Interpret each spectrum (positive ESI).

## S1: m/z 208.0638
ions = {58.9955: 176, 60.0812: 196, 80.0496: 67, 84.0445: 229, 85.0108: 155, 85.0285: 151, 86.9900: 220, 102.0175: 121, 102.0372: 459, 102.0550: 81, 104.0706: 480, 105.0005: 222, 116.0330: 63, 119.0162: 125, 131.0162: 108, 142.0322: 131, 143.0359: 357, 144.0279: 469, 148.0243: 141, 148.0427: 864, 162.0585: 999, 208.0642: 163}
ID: C7H14NO4S+; most likely C7H13NO4S as [M+H]+. No structure assigned. Likely class: Carboxylic acids and derivatives. Confidence 0.91. Observed at 0.3 min.
Candidates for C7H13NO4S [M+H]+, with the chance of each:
CC(CC(=O)O)NC(CS)C(=O)O (in silico) (18%)
3-(2-amino-2-carboxyethyl)sulfanylbutanoic acid, CC(CC(=O)O)SCC(N)C(=O)O (7%)
something else (75%)
Peak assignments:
208.0642 C7H14NO4S+ (precursor)
162.0585 C6H12NO2S+
148.0427 C5H10NO2S+
142.0322 C6H8NOS+
131.0162 C5H7O2S+
119.0162 C4H7O2S+
105.0005 C3H5O2S+
104.0706 C4H10NO2+
102.0550 C4H8NO2+
102.0372 C4H8NS+
86.9900 C3H3OS+
85.0285 C4H5O2+
85.0108 C4H5S+
84.0445 C4H6NO+
80.0496 C5H6N+
60.0812 C3H10N+
58.9955 C2H3S+

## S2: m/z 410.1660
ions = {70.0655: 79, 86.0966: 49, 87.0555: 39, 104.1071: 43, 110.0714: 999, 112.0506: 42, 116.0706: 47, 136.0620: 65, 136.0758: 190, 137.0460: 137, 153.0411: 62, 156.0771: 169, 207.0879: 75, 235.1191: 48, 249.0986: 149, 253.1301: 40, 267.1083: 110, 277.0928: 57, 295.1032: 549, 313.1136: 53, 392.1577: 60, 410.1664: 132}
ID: C17H24N5O7+; most likely C17H23N5O7 as [M+H]+. No structure assigned. Likely class: Polypeptides. Confidence 0.97. Observed at 0.4 min.
Candidates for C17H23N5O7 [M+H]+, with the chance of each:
CC(=O)NC(CC(=O)O)C(=O)NC(Cc1cnc[nH]1)C(=O)N1CCCC1C(=O)O (in silico) (22%)
something else (78%)
Peak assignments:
410.1664 C17H24N5O7+ (precursor)
392.1577 C17H22N5O6+
313.1136 C12H17N4O6+
295.1032 C12H15N4O5+
277.0928 C12H13N4O4+
267.1083 C11H15N4O4+
253.1301 C11H17N4O3+
249.0986 C11H13N4O3+
235.1191 C11H15N4O2+
207.0879 C9H11N4O2+
156.0771 C6H10N3O2+
153.0411 C5H5N4O2+
137.0460 C5H5N4O+
136.0758 C8H10NO+
136.0620 C5H6N5+
116.0706 C5H10NO2+
112.0506 C4H6N3O+
110.0714 C5H8N3+
104.1071 C5H14NO+
86.0966 C5H12N+
70.0655 C4H8N+

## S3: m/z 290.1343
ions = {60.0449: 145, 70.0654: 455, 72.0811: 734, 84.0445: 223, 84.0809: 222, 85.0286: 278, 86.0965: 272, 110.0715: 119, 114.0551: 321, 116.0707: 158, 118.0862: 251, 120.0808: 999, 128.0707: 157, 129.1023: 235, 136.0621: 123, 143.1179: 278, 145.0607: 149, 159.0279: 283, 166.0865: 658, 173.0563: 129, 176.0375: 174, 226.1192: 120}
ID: C11H20N3O6+; most likely C11H19N3O6 as [M+H]+. No structure assigned. Confidence 0.98. Observed at 0.5 min.
Candidates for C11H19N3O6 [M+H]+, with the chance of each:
Asp-Gly-Val, CC(C)C(NC(=O)CNC(=O)C(N)CC(=O)O)C(=O)O (40%)
Gly-Asp-Val, CC(C)C(NC(=O)C(CC(=O)O)NC(=O)CN)C(=O)O (4%)
something else (56%)
Peak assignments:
226.1192 C10H16N3O3+
173.0563 C6H9N2O4+
166.0865 C9H12NO2+
159.0279 C4H5N3O4+•
145.0607 C5H9N2O3+
143.1179 C7H15N2O+
129.1023 C6H13N2O+
128.0707 C6H10NO2+
120.0808 C8H10N+
118.0862 C5H12NO2+
116.0707 C5H10NO2+
114.0551 C5H8NO2+
110.0715 C5H8N3+
86.0965 C5H12N+
85.0286 C4H5O2+
84.0809 C5H10N+
84.0445 C4H6NO+
72.0811 C4H10N+
70.0654 C4H8N+
60.0449 C2H6NO+

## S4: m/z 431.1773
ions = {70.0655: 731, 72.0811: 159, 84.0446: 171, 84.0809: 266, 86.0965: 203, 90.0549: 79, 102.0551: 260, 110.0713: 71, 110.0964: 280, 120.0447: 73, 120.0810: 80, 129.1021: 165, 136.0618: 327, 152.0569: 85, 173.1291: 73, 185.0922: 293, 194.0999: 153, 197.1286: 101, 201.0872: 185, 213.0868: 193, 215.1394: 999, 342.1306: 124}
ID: C17H27N4O9+; most likely C17H26N4O9 as [M+H]+. No structure assigned. Likely class: Polypeptides. Confidence 0.96. Observed at 0.5 min.
Candidates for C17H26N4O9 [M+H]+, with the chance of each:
CC(NC(=O)C(CCC(=O)O)NC(=O)C1CCCN1C(=O)C(N)CC(=O)O)C(=O)O (in silico) (15%)
CC(NC(=O)C(CCC(=O)O)NC(=O)C(CC(=O)O)NC(=O)C1CCCN1)C(=O)O (in silico) (4%)
Cortagen, CC(N)C(=O)NC(CCC(=O)O)C(=O)NC(CC(=O)O)C(=O)N1CCCC1C(=O)O (4%)
something else (77%)
Peak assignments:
342.1306 C14H20N3O7+
215.1394 C10H19N2O3+
213.0868 C9H13N2O4+
201.0872 C8H13N2O4+
197.1286 C10H17N2O2+
185.0922 C8H13N2O3+
173.1291 C8H17N2O2+
129.1021 C6H13N2O+
120.0810 C8H10N+
120.0447 C7H6NO+
110.0964 C7H12N+
110.0713 C5H8N3+
102.0551 C4H8NO2+
90.0549 C3H8NO2+
86.0965 C5H12N+
84.0809 C5H10N+
84.0446 C4H6NO+
72.0811 C4H10N+
70.0655 C4H8N+

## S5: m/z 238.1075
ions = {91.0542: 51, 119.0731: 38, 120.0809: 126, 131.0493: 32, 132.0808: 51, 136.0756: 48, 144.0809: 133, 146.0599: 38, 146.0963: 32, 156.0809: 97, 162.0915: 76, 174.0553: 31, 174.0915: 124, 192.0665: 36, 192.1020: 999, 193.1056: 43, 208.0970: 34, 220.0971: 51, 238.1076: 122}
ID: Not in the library, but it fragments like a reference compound (O=C(O)C(Cc1ccccc1)NCC(O)CO) offset by -2.0157 = -H2. (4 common, 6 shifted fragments) Formula C12H15NO4, [M+H]+. The link is tentative. Observed at 0.5 min.
Peak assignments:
238.1076 C12H16NO4+ (precursor)
220.0971 C12H14NO3+
192.1020 C11H14NO2+
192.0665 C10H10NO3+
174.0915 C11H12NO+
156.0809 C11H10N+
146.0963 C10H12N+
144.0809 C10H10N+
132.0808 C9H10N+
131.0493 C9H7O+
120.0809 C8H10N+
91.0542 C7H7+

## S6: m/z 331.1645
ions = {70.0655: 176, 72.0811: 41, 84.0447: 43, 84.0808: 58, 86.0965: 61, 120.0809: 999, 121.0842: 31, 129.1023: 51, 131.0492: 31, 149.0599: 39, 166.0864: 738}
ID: Composition C18H23N2O4+; not identified further. Likely class: Carboxylic acids and derivatives. Confidence 1.00. Observed at 0.5 min.
Peak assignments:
166.0864 C9H12NO2+
129.1023 C6H13N2O+
120.0809 C8H10N+
86.0965 C5H12N+
84.0808 C5H10N+
84.0447 C4H6NO+
72.0811 C4H10N+
70.0655 C4H8N+

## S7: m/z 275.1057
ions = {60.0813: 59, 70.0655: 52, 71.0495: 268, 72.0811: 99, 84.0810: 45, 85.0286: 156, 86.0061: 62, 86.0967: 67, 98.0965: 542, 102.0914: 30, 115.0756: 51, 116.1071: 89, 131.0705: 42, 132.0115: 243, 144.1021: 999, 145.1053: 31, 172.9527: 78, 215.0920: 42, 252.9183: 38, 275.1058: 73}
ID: Ion formula probably C11H19N2O4S+. This ion alone may not settle the call. Confidence 0.53. Observed at 0.5 min.
Peak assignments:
275.1058 C11H19N2O4S+ (precursor)
144.1021 C7H14NO2+
132.0115 C4H6NO2S+
131.0705 C6H11O3+
116.1071 C6H14NO+
115.0756 C6H11O2+
98.0965 C6H12N+
86.0967 C5H12N+
86.0061 C3H4NS+
85.0286 C4H5O2+
84.0810 C5H10N+
72.0811 C4H10N+
71.0495 C4H7O+
70.0655 C4H8N+
60.0813 C3H10N+

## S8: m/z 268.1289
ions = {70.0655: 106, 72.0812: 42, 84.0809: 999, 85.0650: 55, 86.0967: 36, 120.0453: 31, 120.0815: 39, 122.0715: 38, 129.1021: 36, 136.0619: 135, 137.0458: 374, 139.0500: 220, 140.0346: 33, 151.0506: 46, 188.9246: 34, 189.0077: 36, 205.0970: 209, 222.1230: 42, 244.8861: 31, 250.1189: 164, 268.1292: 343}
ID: C12H18N3O4+; most likely C12H17N3O4 as [M+H]+. No structure assigned. Likely class: Carboxylic acids and derivatives. Confidence 0.97. Observed at 0.7 min.
Candidates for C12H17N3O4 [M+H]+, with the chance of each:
NCCCCC(NC(=O)c1ccc[nH]c1=O)C(=O)O (in silico) (18%)
NCCCCC(NC(=O)c1ncccc1O)C(=O)O (in silico) (4%)
something else (78%)
Peak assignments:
268.1292 C12H18N3O4+ (precursor)
250.1189 C12H16N3O3+
222.1230 C11H16N3O2+
205.0970 C11H13N2O2+
151.0506 C7H7N2O2+
139.0500 C6H7N2O2+
85.0650 C5H9O+
84.0809 C5H10N+
72.0812 C4H10N+
70.0655 C4H8N+

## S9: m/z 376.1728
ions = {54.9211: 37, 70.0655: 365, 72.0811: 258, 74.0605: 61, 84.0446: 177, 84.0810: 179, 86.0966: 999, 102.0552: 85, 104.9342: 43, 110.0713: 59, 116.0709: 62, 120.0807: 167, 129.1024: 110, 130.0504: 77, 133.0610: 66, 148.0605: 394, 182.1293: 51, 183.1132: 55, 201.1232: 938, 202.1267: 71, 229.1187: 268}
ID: C15H26N3O8+; most likely C15H25N3O8 as [M+H]+. No structure assigned. Confidence 0.96. Observed at 0.7 min.
Candidates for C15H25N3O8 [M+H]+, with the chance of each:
Asp-Ile-Glu, CCC(C)C(NC(=O)C(N)CC(=O)O)C(=O)NC(CCC(=O)O)C(=O)O (7%)
Asp-Leu-Glu, CC(C)CC(NC(=O)C(N)CC(=O)O)C(=O)NC(CCC(=O)O)C(=O)O (5%)
something else (88%)
Peak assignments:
229.1187 C10H17N2O4+
201.1232 C9H17N2O3+
183.1132 C9H15N2O2+
182.1293 C9H16N3O+
148.0605 C5H10NO4+
133.0610 C4H9N2O3+
130.0504 C5H8NO3+
129.1024 C6H13N2O+
120.0807 C8H10N+
116.0709 C5H10NO2+
110.0713 C5H8N3+
102.0552 C4H8NO2+
86.0966 C5H12N+
84.0810 C5H10N+
84.0446 C4H6NO+
74.0605 C3H8NO+
72.0811 C4H10N+
70.0655 C4H8N+

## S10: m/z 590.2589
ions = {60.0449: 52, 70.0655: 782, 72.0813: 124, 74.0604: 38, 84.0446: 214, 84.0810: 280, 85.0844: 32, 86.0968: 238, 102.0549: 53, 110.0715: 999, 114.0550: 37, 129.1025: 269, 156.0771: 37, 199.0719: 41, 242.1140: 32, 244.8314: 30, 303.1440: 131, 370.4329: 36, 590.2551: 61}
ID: C26H36N7O9+; most likely C26H35N7O9 as [M+H]+. No structure assigned. Likely class: Polypeptides. Confidence 0.91. Observed at 2.3 min.
Candidates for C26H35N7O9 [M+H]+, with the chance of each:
CC(NC(=O)C(NC(=O)C(N)CC(=O)O)C(C)O)C(=O)NC(Cc1cnc[nH]1)C(=O)NC(Cc1ccccc1)C(=O)O (in silico) (4%)
CC(NC(=O)C(CCC(=O)O)NC(=O)C(N)CO)C(=O)NC(Cc1cnc[nH]1)C(=O)NC(Cc1ccccc1)C(=O)O (in silico) (3%)
CC(NC(=O)C(CO)NC(=O)C(N)CCC(=O)O)C(=O)NC(Cc1cnc[nH]1)C(=O)NC(Cc1ccccc1)C(=O)O (in silico) (3%)
something else (90%)
Peak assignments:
590.2551 C26H36N7O9+ (precursor)
303.1440 C14H23O7+
199.0719 C8H11N2O4+
129.1025 C6H13N2O+
110.0715 C5H8N3+
102.0549 C4H8NO2+
86.0968 C5H12N+
84.0810 C5H10N+
84.0446 C4H6NO+
72.0813 C4H10N+
70.0655 C4H8N+
60.0449 C2H6NO+

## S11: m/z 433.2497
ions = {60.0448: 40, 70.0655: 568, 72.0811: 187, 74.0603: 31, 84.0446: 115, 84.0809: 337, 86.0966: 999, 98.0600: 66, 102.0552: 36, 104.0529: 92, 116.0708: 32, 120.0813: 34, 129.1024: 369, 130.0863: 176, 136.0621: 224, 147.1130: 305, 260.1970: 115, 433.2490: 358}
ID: C19H37N4O5S+; most likely C19H36N4O5S as [M+H]+. No structure assigned. Likely class: Polypeptides. Confidence 0.91. Observed at 2.3 min.
Peak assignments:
433.2490 C19H37N4O5S+ (precursor)
260.1970 C12H26N3O3+
147.1130 C6H15N2O2+
130.0863 C6H12NO2+
129.1024 C6H13N2O+
104.0529 C4H10NS+
98.0600 C5H8NO+
86.0966 C5H12N+
84.0809 C5H10N+
84.0446 C4H6NO+
72.0811 C4H10N+
70.0655 C4H8N+

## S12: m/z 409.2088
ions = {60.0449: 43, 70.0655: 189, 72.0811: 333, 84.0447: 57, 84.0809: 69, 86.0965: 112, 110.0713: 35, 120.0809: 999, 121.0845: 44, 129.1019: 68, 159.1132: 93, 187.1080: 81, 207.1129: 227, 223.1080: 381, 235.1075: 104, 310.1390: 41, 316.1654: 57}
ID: C19H29N4O6+; most likely C19H28N4O6 as [M+H]+. No structure assigned. Likely class: Polypeptides. Confidence 1.00. Observed at 2.3 min.
Candidates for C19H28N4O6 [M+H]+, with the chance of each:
CC(C)C(N)C(=O)NC(CO)C(=O)NC(Cc1ccccc1)C(=O)NCC(=O)O (in silico) (22%)
something else (78%)
Peak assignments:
316.1654 C17H22N3O3+
310.1390 C14H20N3O5+
235.1075 C12H15N2O3+
223.1080 C11H15N2O3+
207.1129 C11H15N2O2+
187.1080 C8H15N2O3+
159.1132 C7H15N2O2+
129.1019 C6H13N2O+
120.0809 C8H10N+
86.0965 C5H12N+
84.0809 C5H10N+
84.0447 C4H6NO+
72.0811 C4H10N+
70.0655 C4H8N+
60.0449 C2H6NO+

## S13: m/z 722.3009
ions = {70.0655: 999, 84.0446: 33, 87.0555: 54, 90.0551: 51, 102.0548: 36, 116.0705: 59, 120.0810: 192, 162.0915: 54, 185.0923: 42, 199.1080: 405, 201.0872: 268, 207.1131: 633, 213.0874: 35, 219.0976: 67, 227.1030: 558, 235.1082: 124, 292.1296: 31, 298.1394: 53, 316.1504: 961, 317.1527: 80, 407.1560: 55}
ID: C31H44N7O13+; most likely C31H43N7O13 as [M+H]+. No structure assigned. Likely class: Polypeptides. Confidence 0.93. Observed at 2.5 min.
Candidates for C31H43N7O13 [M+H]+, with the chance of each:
CC(NC(=O)C(CCC(=O)O)NC(=O)C1CCCN1C(=O)C(CC(=O)O)NC(=O)CNC(=O)C(Cc1ccccc1)NC(=O)C(N)CO)C(=O)O (in silico) (17%)
something else (83%)
Peak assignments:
316.1504 C13H22N3O6+
298.1394 C13H20N3O5+
235.1082 C12H15N2O3+
227.1030 C10H15N2O4+
219.0976 C8H15N2O5+
207.1131 C11H15N2O2+
201.0872 C8H13N2O4+
199.1080 C9H15N2O3+
185.0923 C8H13N2O3+
162.0915 C10H12NO+
120.0810 C8H10N+
116.0705 C5H10NO2+
90.0551 C3H8NO2+
87.0555 C3H7N2O+
70.0655 C4H8N+

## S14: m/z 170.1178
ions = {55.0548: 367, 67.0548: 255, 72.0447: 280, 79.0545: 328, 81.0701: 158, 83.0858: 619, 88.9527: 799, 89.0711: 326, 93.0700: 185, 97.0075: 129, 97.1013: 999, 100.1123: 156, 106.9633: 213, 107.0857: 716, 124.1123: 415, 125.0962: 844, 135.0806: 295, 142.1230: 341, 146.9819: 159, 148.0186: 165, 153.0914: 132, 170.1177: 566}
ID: Composition C9H16NO2+; not identified further. Confidence 1.00. Observed at 2.6 min.
Peak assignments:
170.1177 C9H16NO2+ (precursor)
153.0914 C9H13O2+
142.1230 C8H16NO+
135.0806 C9H11O+
125.0962 C8H13O+
124.1123 C8H14N+
107.0857 C8H11+
100.1123 C6H14N+
97.1013 C7H13+
93.0700 C7H9+
83.0858 C6H11+
81.0701 C6H9+
79.0545 C6H7+
72.0447 C3H6NO+
67.0548 C5H7+
55.0548 C4H7+

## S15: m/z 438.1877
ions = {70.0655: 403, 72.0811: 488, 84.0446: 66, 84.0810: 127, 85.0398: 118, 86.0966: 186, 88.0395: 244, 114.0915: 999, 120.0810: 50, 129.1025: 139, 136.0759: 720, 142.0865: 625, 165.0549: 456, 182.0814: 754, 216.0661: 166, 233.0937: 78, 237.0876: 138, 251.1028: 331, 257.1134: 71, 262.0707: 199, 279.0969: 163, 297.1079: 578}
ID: C20H28N3O8+; most likely C20H27N3O8 as [M+H]+. No structure assigned. Likely class: Polypeptides. Confidence 0.96. Observed at 2.6 min.
Candidates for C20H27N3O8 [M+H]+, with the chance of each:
CC(=O)NC(C(=O)NC(CC(=O)O)C(=O)NC(Cc1ccc(O)cc1)C(=O)O)C(C)C (in silico) (22%)
something else (78%)
Peak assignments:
297.1079 C13H17N2O6+
279.0969 C13H15N2O5+
262.0707 C13H12NO5+
257.1134 C11H17N2O5+
251.1028 C12H15N2O4+
237.0876 C11H13N2O4+
216.0661 C12H10NO3+
182.0814 C9H12NO3+
165.0549 C9H9O3+
142.0865 C7H12NO2+
136.0759 C8H10NO+
129.1025 C6H13N2O+
120.0810 C8H10N+
114.0915 C6H12NO+
88.0395 C3H6NO2+
86.0966 C5H12N+
85.0398 C3H5N2O+
84.0810 C5H10N+
84.0446 C4H6NO+
72.0811 C4H10N+
70.0655 C4H8N+

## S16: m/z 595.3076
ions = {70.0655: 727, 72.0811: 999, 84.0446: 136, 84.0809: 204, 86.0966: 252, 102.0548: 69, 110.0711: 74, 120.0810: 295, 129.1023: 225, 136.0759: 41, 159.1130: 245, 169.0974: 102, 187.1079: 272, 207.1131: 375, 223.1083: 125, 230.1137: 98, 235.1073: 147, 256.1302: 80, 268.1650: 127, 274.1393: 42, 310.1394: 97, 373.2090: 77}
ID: C27H43N6O9+; most likely C27H42N6O9 as [M+H]+. No structure assigned. Likely class: Polypeptides. Confidence 0.95. Observed at 2.8 min.
Peak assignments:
373.2090 C16H29N4O6+
310.1394 C14H20N3O5+
274.1393 C11H20N3O5+
268.1650 C13H22N3O3+
256.1302 C11H18N3O4+
235.1073 C12H15N2O3+
230.1137 C9H16N3O4+
223.1083 C11H15N2O3+
207.1131 C11H15N2O2+
187.1079 C8H15N2O3+
169.0974 C8H13N2O2+
159.1130 C7H15N2O2+
136.0759 C8H10NO+
129.1023 C6H13N2O+
120.0810 C8H10N+
110.0711 C5H8N3+
102.0548 C4H8NO2+
86.0966 C5H12N+
84.0809 C5H10N+
84.0446 C4H6NO+
72.0811 C4H10N+
70.0655 C4H8N+

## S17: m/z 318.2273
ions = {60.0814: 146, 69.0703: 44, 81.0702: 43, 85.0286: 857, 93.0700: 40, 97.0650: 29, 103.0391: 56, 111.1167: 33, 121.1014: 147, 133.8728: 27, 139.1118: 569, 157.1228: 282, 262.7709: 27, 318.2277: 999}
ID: acylcarnitine; CAR 9:0;O; C16H31NO5; [M+H]+. Observed at 3.2 min.
Peak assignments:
318.2277 C16H32NO5+ (precursor)
157.1228 C9H17O2+
139.1118 C9H15O+
121.1014 C9H13+
103.0391 C4H7O3+
93.0700 C7H9+
85.0286 C4H5O2+
81.0702 C6H9+
69.0703 C5H9+
60.0814 C3H10N+

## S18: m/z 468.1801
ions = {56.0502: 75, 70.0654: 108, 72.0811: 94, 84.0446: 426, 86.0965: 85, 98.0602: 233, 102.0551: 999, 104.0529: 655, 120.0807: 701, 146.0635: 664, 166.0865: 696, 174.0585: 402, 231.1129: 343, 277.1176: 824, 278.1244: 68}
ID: C21H30N3O7S+; most likely C21H29N3O7S as [M+H]+. No structure assigned. Likely class: Polypeptides. Confidence 0.99. Observed at 3.4 min.
Candidates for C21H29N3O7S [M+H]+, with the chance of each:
CSCCC(NC(C)=O)C(=O)NC(CCC(=O)O)C(=O)NC(Cc1ccccc1)C(=O)O (in silico) (22%)
something else (78%)
Peak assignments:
278.1244 C11H20NO7+
277.1176 C14H17N2O4+
231.1129 C13H15N2O2+
174.0585 C7H12NO2S+
166.0865 C9H12NO2+
146.0635 C6H12NOS+
120.0807 C8H10N+
104.0529 C4H10NS+
102.0551 C4H8NO2+
98.0602 C5H8NO+
86.0965 C5H12N+
84.0446 C4H6NO+
72.0811 C4H10N+
70.0654 C4H8N+
56.0502 C3H6N+

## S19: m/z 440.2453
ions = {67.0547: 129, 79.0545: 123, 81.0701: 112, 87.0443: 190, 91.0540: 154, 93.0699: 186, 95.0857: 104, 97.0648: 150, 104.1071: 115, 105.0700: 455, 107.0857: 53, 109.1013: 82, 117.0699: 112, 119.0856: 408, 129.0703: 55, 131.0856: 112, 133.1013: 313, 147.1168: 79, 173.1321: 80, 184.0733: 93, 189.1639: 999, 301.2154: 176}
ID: Level 3: C23H37NO5S | [M+H]+ | LTE4 or isomer | CCCCCC=CCC=CC=CC=CC(SCC(N)C(=O)O)C(O)CCCC(=O)O Chain, branch and double-bond positions are not determined. (Lipids and lipid-like molecules > Fatty Acyls). Observed at 5.0 min.
Peak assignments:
301.2154 C20H29O2+
189.1639 C14H21+
147.1168 C11H15+
133.1013 C10H13+
131.0856 C10H11+
129.0703 C10H9+
119.0856 C9H11+
117.0699 C9H9+
109.1013 C8H13+
107.0857 C8H11+
105.0700 C8H9+
97.0648 C6H9O+
95.0857 C7H11+
93.0699 C7H9+
91.0540 C7H7+
87.0443 C4H7O2+
81.0701 C6H9+
79.0545 C6H7+
67.0547 C5H7+

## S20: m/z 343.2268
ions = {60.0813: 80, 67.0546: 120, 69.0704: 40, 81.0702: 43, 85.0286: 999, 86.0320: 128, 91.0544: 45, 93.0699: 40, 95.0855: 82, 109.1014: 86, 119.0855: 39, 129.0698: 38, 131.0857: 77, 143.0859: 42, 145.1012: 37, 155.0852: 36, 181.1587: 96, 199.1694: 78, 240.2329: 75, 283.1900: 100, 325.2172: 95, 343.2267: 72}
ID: Composition C22H31O3+; not identified further. Confidence 0.93. Observed at 5.2 min.
Peak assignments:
343.2267 C22H31O3+ (precursor)
325.2172 C22H29O2+
199.1694 C12H23O2+
181.1587 C12H21O+
143.0859 C11H11+
131.0857 C10H11+
109.1014 C8H13+
95.0855 C7H11+
93.0699 C7H9+
91.0544 C7H7+
85.0286 C4H5O2+
81.0702 C6H9+
67.0546 C5H7+

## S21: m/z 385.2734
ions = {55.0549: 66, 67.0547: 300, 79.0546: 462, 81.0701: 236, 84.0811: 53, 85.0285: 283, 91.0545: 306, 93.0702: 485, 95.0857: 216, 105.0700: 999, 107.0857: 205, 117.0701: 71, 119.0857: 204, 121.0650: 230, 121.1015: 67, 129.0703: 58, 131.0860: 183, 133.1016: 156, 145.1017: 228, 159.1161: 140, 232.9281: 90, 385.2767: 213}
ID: Composition C25H37O3+; not identified further. Confidence 1.00. Observed at 6.2 min.
Peak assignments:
385.2767 C25H37O3+ (precursor)
159.1161 C12H15+
145.1017 C11H13+
133.1016 C10H13+
131.0860 C10H11+
129.0703 C10H9+
121.1015 C9H13+
121.0650 C8H9O+
119.0857 C9H11+
117.0701 C9H9+
107.0857 C8H11+
105.0700 C8H9+
95.0857 C7H11+
93.0702 C7H9+
91.0545 C7H7+
85.0285 C4H5O2+
81.0701 C6H9+
79.0546 C6H7+
67.0547 C5H7+
55.0549 C4H7+

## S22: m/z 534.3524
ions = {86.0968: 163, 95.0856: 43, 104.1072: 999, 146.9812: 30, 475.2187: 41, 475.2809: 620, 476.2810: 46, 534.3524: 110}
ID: C25H54NNaO7P+; most likely C25H54NO7P as [M+Na]+. No structure assigned. Likely class: Glycerophospholipids. Confidence 0.97. Observed at 6.2 min.
Candidates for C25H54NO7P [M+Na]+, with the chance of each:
1-O-(2-methoxyhexadecyl)-glycerol-3-phosphocholine, CCCCCCCCCCCCCCC(COCC(O)COP(=O)([O-])OCC[N+](C)(C)C)OC (30%)
CCCCCCCCCCCCCCCC(C)(O)OCC(O)COP(=O)([O-])OCC[N+](C)(C)C (6%)
CCCCCCCCCCCCCCC(O)COCC(COP(=O)([O-])OCC[N+](C)(C)C)OC (6%)
something else (58%)
Peak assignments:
534.3524 C25H54NNaO7P+ (precursor)
475.2809 C22H45NaO7P+
104.1072 C5H14NO+
95.0856 C7H11+
86.0968 C5H12N+

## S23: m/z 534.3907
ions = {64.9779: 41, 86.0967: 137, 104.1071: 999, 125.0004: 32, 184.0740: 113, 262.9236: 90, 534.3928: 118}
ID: Composition C28H57NO6P+; not identified further. Likely class: Glycerophospholipids. Confidence 0.99. Observed at 6.8 min.
Peak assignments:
534.3928 C28H57NO6P+ (precursor)
184.0740 C5H15NO4P+
104.1071 C5H14NO+
86.0967 C5H12N+

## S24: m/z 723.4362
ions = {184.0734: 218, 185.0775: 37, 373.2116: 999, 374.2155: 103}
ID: No confident match or formula. Observed at 7.8 min.

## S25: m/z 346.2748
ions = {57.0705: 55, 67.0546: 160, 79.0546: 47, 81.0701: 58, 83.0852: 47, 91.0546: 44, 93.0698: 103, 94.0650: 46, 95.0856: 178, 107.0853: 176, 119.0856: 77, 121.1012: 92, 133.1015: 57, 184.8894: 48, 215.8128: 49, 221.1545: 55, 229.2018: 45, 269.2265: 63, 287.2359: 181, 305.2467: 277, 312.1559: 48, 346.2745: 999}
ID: Composition C22H36NO2+; not identified further. Confidence 0.96. Observed at 7.8 min.
Peak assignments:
346.2745 C22H36NO2+ (precursor)
305.2467 C20H33O2+
287.2359 C20H31O+
269.2265 C20H29+
221.1545 C14H21O2+
133.1015 C10H13+
121.1012 C9H13+
119.0856 C9H11+
107.0853 C8H11+
95.0856 C7H11+
94.0650 C6H8N+
93.0698 C7H9+
91.0546 C7H7+
83.0852 C6H11+
81.0701 C6H9+
79.0546 C6H7+
67.0546 C5H7+
57.0705 C4H9+

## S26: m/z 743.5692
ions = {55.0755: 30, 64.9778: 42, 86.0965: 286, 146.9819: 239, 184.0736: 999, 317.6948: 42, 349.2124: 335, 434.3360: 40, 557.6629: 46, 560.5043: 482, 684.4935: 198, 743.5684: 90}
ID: Composition C39H81N2NaO7P+; not identified further. Confidence 0.95. Observed at 7.8 min.
Peak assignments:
743.5684 C39H81N2NaO7P+ (precursor)
684.4935 C36H72NNaO7P+
146.9819 C2H5NaO4P+
86.0965 C5H12N+

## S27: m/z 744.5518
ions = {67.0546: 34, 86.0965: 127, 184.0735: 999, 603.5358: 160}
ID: Composition C41H79NO8P+; not identified further. Likely class: Glycerophospholipids. Confidence 0.99. Observed at 8.3 min.
Peak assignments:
603.5358 C39H71O4+
184.0735 C5H15NO4P+
86.0965 C5H12N+
